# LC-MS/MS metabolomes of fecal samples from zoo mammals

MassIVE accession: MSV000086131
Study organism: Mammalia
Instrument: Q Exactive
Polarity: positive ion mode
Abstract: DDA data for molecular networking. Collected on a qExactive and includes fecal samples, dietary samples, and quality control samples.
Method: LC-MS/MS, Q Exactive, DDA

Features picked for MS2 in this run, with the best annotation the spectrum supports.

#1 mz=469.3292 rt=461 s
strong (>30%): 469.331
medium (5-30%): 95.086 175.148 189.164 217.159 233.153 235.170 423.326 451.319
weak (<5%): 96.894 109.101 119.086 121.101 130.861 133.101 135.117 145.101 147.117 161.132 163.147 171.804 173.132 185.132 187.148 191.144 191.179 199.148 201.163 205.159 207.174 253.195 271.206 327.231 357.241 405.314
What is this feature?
Main product ions: 451.319 C30H43O3+, 423.326 C29H43O2+, 233.153 C15H21O2+, 217.159 C15H21O+, 189.164 C14H21+, 95.086 C7H11+. Composition C30H45O4+; not identified further.

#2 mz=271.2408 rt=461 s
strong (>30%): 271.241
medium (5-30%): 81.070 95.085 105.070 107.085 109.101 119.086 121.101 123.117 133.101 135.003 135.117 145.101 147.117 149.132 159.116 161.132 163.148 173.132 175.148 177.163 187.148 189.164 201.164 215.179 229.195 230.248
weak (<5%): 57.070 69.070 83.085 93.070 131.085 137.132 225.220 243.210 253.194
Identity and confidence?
Assigned ions: 215.179 C16H23+, 201.164 C15H21+, 161.132 C12H17+, 95.085 C7H11+. Composition C20H31+; not identified further.

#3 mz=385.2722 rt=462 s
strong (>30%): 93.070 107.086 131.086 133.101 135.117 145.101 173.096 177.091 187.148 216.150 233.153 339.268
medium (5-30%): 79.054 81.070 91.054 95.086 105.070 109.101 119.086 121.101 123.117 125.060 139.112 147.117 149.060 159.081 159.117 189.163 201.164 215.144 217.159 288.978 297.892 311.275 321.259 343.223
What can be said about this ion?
Assigned ions: 233.153 C15H21O2+, 187.148 C14H19+, 93.070 C7H9+. Tentative composition C25H37O3+. Likely class: Prenol lipids.

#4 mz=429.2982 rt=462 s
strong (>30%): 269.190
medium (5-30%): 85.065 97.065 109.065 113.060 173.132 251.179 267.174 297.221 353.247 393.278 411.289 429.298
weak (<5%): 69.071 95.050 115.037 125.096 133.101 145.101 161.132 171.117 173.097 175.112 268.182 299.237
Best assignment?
Fragments: 411.289 C27H39O3+, 393.278 C27H37O2+, 353.247 C24H33O2+, 269.190 C19H25O+, 267.174 C19H23O+, 97.065 C6H9O+. Composition C27H41O4+; not identified further.

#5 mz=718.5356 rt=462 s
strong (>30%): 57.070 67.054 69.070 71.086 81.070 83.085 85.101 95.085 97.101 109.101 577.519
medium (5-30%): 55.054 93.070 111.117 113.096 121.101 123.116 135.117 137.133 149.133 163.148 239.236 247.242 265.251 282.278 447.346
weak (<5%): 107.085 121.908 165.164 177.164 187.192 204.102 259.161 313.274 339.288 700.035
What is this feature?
Assigned ions: 577.519 C37H69O4+, 109.101 C8H13+, 95.085 C7H11+, 83.085 C6H11+, 81.070 C6H9+, 57.070 C4H9+. Lipid: PE 34:1 (C39H76NO8P, [M+H]+).

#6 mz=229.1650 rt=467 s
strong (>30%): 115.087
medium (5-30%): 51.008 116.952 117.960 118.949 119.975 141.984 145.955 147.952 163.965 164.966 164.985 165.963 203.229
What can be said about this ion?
Composition C10H21N4O2+; not identified further.

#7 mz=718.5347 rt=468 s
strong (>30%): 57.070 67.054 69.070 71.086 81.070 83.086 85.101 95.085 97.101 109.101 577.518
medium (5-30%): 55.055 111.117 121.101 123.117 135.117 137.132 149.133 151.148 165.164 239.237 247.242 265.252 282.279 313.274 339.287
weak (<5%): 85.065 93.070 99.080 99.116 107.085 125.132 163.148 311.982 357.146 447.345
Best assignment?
Peaks explained: 577.518 C37H69O4+, 95.085 C7H11+, 83.086 C6H11+, 81.070 C6H9+. Lipid: PE 34:1 (C39H76NO8P, [M+H]+).

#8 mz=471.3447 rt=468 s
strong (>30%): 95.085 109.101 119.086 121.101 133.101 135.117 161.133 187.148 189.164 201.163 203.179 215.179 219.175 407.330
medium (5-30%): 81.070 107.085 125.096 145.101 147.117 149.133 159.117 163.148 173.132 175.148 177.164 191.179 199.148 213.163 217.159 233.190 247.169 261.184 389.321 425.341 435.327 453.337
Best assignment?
Main product ions: 407.330 C29H43O+, 201.163 C15H21+, 189.164 C14H21+, 187.148 C14H19+, 161.133 C12H17+, 95.085 C7H11+. Likely formula C30H46O4 ([M+H]+, ion C30H47O4+). Likely class: Prenol lipids.
Chance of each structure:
- CC1(C)CCC2(C(=O)O)CCC3(C)C(=CCC4C5(C)CCC(=O)C(C)(CO)C5CCC43C)C2C1 as [M+H]+: 0.04
- C=C(C)C1CCC2(C(=O)O)CCC3(C)C(CCC4C5(C)CCC(=O)C(C)(C)C5C(O)CC43C)C12 as [M+H]+: 0.04
- Asiatic Acid, CC1CCC2(C(=O)O)CCC3(C)C(=CCC4C5(C)CC(O)C(O)C(C)(CO)C5CCC43C)C2C1C as [M+H-H2O]+: 0.03
- not listed: 0.89
